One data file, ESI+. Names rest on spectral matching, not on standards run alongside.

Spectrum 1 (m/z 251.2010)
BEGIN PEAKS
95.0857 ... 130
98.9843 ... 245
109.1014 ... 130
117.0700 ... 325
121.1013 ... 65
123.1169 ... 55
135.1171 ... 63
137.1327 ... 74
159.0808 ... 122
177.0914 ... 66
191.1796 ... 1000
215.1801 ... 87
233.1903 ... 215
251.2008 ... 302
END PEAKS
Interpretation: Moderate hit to Sclareolide, CC1(C)CCCC2(C)C1CCC1(C)OC(=O)CC12; C16H26O2 as [M+H]+. The formula is firmer than the structure. Class: Organoheterocyclic compounds / Naphthofurans. Retention 4.7 min.
Peak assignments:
- 95.0857 = C7H11+
- 109.1014 = C8H13+
- 121.1013 = C9H13+
- 123.1169 = C9H15+
- 135.1171 = C10H15+
- 137.1327 = C10H17+
- 191.1796 = C14H23+
- 215.1801 = C16H23+
- 233.1903 = C16H25O+
- 251.2008 = C16H27O2+ precursor

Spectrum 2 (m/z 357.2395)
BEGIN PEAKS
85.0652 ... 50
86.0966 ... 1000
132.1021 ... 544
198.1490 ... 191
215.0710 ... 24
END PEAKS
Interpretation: Likely formula C18H32N2O5 ([M+H]+, ion C18H33N2O5+). Likely class: Carboxylic acids and derivatives. (p = 0.99). Retention 4.7 min.
Peak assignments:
- 85.0652 = C5H9O+
- 86.0966 = C5H12N+
- 132.1021 = C6H14NO2+
- 198.1490 = C11H20NO2+

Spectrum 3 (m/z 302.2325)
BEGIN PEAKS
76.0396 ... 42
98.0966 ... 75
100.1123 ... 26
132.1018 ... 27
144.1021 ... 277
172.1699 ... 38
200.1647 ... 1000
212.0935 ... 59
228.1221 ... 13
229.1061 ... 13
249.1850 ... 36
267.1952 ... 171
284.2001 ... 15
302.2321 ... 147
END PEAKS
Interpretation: Composition C16H32NO4+; not identified further. Likely class: Carboxylic acids and derivatives. (p = 0.99). Retention 4.6 min.
Peak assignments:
- 76.0396 = C2H6NO2+
- 98.0966 = C6H12N+
- 144.1021 = C7H14NO2+
- 200.1647 = C11H22NO2+
- 267.1952 = C16H27O3+
- 302.2321 = C16H32NO4+ precursor

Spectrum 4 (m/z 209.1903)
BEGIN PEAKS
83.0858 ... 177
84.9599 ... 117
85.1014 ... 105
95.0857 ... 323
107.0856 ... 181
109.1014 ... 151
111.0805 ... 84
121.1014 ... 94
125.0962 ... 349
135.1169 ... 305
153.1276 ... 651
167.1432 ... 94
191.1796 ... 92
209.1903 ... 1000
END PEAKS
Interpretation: Composition C14H25O+; not identified further. (p = 1.00). Retention 4.7 min.
Peak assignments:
- 83.0858 = C6H11+
- 85.1014 = C6H13+
- 95.0857 = C7H11+
- 107.0856 = C8H11+
- 109.1014 = C8H13+
- 111.0805 = C7H11O+
- 121.1014 = C9H13+
- 125.0962 = C8H13O+
- 135.1169 = C10H15+
- 153.1276 = C10H17O+
- 167.1432 = C11H19O+
- 191.1796 = C14H23+
- 209.1903 = C14H25O+ precursor
Ranked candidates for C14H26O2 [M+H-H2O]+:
- 30% 2,4,7,9-Tetramethyl-5-decyne-4,7-diol, CC(C)CC(C)(O)C#CC(C)(O)CC(C)C
- 70% something else

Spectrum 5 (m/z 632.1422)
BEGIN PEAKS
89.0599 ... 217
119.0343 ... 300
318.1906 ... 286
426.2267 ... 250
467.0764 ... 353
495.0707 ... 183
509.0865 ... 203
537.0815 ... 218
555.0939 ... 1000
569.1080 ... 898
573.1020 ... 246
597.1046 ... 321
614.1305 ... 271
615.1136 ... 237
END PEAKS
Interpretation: Composition C32H26NO13+; not identified further. (p = 0.97). Retention 4.6 min.
Peak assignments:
- 89.0599 = C4H9O2+
- 119.0343 = C4H7O4+
- 467.0764 = C27H15O8+
- 495.0707 = C28H15O9+
- 509.0865 = C29H17O9+
- 537.0815 = C30H17O10+
- 555.0939 = C30H19O11+
- 569.1080 = C31H21O11+
- 573.1020 = C30H21O12+
- 597.1046 = C32H21O12+
- 614.1305 = C32H24NO12+
- 615.1136 = C32H23O13+

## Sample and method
Organism or sample type: Amycolatopsis
Acquired on: Q-Exactive
Study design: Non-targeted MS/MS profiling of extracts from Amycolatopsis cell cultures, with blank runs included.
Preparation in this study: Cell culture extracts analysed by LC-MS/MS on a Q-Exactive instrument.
Run details: method: Q-Exactive LC-MS/MS; material: cell culture extract
Data set: Amycolatopsis Extracts
Accession: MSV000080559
